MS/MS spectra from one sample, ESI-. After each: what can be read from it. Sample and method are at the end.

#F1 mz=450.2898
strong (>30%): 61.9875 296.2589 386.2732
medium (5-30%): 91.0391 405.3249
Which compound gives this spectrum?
No confident match or formula. Collision energy 28.

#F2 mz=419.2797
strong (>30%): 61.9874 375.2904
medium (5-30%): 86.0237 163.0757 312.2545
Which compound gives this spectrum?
Ion formula C25H39O5-; adduct and structure open. (p = 0.98). Collision energy 28.
Assigned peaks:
163.0757 = C10H11O2-
375.2904 = C24H39O3- (loss of CO2)

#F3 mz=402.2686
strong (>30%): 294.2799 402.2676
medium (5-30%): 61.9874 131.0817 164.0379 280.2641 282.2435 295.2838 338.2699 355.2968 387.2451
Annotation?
Ion formula C21H40NO4S-; adduct and structure open. (p = 0.99). Collision energy 28.
Assigned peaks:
164.0379 = C5H10NO3S-
280.2641 = C18H34NO-
282.2435 = C17H32NO2-
294.2799 = C19H36NO-
338.2699 = C20H36NO3- (loss of CH4OS)
402.2676 = C21H40NO4S- (precursor)

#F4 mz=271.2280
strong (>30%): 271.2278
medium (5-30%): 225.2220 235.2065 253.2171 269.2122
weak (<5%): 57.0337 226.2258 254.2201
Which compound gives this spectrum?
Ion formula C16H31O3-; adduct and structure open. (p = 1.00). Collision energy 28.
Assigned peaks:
57.0337 = C3H5O-
225.2220 = C15H29O- (loss of CH2O2)
235.2065 = C16H27O- (loss of 2 H2O)
253.2171 = C16H29O2- (loss of H2O)
271.2278 = C16H31O3- (precursor)

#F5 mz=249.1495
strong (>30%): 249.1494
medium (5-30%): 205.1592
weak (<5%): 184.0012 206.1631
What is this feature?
Likely formula C15H22O3 ([M-H]-, ion C15H21O3-). (p = 0.99). Collision energy 28.
Assigned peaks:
205.1592 = C14H21O- (loss of CO2)
249.1494 = C15H21O3- (precursor)

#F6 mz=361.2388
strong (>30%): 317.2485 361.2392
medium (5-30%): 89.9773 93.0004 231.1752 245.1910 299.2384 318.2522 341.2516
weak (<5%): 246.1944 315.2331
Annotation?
Ion formula C22H33O4-; adduct and structure open. (p = 0.91). Collision energy 28.
Assigned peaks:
231.1752 = C16H23O-
245.1910 = C17H25O-
299.2384 = C21H31O- (loss of CH2O3)
315.2331 = C21H31O2- (loss of CH2O2)
317.2485 = C21H33O2- (loss of CO2)
361.2392 = C22H33O4- (precursor)

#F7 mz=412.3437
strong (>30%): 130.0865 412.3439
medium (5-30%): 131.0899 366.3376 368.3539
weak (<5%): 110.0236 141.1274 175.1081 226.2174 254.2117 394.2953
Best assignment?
Ion formula C24H46NO4-; adduct and structure open. (p = 1.00). Collision energy 28.
Assigned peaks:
130.0865 = C6H12NO2-
366.3376 = C23H44NO2- (loss of CH2O2)
368.3539 = C23H46NO2- (loss of CO2)
412.3439 = C24H46NO4- (precursor)

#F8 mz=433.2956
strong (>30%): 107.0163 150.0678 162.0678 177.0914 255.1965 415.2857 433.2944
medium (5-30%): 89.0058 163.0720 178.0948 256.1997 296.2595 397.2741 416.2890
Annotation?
Ion formula C26H41O5-; adduct and structure open. (p = 0.98). Collision energy 28.
Assigned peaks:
150.0678 = C9H10O2-•
162.0678 = C10H10O2-•
177.0914 = C11H13O2-
255.1965 = C15H27O3-
397.2741 = C26H37O3- (loss of 2 H2O)
415.2857 = C26H39O4- (loss of H2O)
433.2944 = C26H41O5- (precursor)

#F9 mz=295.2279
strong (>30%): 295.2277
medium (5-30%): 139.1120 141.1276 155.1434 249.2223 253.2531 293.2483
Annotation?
Ion formula C18H31O3-; adduct and structure open. (p = 0.93). Collision energy 28.
Assigned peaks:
139.1120 = C9H15O-
141.1276 = C9H17O-
155.1434 = C10H19O-
249.2223 = C17H29O- (loss of CH2O2)
295.2277 = C18H31O3- (precursor)

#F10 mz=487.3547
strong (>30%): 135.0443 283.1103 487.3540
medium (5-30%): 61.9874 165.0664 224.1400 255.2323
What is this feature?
No confident match or formula. Collision energy 28.

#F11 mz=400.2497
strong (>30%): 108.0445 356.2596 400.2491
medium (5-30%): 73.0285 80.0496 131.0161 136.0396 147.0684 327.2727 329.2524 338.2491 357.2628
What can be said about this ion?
Not annotated. Collision energy 28.

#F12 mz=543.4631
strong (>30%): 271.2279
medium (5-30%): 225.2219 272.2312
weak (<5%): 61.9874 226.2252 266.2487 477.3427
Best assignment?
Ion formula C32H63O6-; adduct and structure open. (p = 1.00). Collision energy 28.
Assigned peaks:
225.2219 = C15H29O-
271.2279 = C16H31O3-

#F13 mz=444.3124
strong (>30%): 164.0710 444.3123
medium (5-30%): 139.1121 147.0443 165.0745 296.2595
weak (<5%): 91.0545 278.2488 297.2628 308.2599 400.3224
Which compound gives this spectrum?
Likely formula C27H43NO4 ([M-H]-, ion C27H42NO4-). (p = 0.99). Collision energy 28.
Assigned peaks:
91.0545 = C7H7-
139.1121 = C9H15O-
147.0443 = C9H7O2-
164.0710 = C9H10NO2-
296.2595 = C18H34NO2-
444.3123 = C27H42NO4- (precursor)

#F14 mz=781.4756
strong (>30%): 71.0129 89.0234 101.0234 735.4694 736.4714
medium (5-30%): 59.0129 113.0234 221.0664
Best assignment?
Ion formula C42H69O13-; adduct and structure open. (p = 0.98). Collision energy 28.
Assigned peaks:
59.0129 = C2H3O2-
71.0129 = C3H3O2-
89.0234 = C3H5O3-
101.0234 = C4H5O3-
113.0234 = C5H5O3-
221.0664 = C8H13O7-
735.4694 = C41H67O11- (loss of CH2O2)

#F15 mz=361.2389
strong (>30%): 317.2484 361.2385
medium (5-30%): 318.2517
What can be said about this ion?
Ion formula C22H33O4-; adduct and structure open. Class: Benzene and substituted derivatives. (p = 1.00). Collision energy 28.
Assigned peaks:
317.2484 = C21H33O2- (loss of CO2)
361.2385 = C22H33O4- (precursor)

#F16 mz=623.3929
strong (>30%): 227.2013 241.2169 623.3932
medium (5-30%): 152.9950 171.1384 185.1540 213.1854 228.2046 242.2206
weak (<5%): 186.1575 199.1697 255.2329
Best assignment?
PG 25:0, C31H61O10P, [M-H]-; phosphatidylglycerol (or its isomer BMP) by its class-specific fragments. Collision energy 28.
Assigned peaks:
152.9950 = C3H6O5P-
171.1384 = C10H19O2-
185.1540 = C11H21O2-
213.1854 = C13H25O2-
227.2013 = C14H27O2-
241.2169 = C15H29O2-
255.2329 = C16H31O2-
623.3932 = C31H60O10P- (precursor)

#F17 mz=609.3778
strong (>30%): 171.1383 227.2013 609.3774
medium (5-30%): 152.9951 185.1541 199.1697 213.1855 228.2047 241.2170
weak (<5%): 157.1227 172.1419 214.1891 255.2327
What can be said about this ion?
Level 3: PG 10:0_14:0 | C30H59O10P | [M-H]-. Collision energy 28.
Assigned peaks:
152.9951 = C3H6O5P-
171.1383 = C10H19O2-
185.1541 = C11H21O2-
199.1697 = C12H23O2-
213.1855 = C13H25O2-
227.2013 = C14H27O2-
241.2170 = C15H29O2-
609.3774 = C30H58O10P- (precursor)

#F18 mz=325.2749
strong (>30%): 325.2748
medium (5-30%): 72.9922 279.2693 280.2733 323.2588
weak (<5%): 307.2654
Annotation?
Ion formula C20H37O3-; adduct and structure open. (p = 0.99). Collision energy 28.
Assigned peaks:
72.9922 = C2HO3-
279.2693 = C19H35O- (loss of CH2O2)
325.2748 = C20H37O3- (precursor)
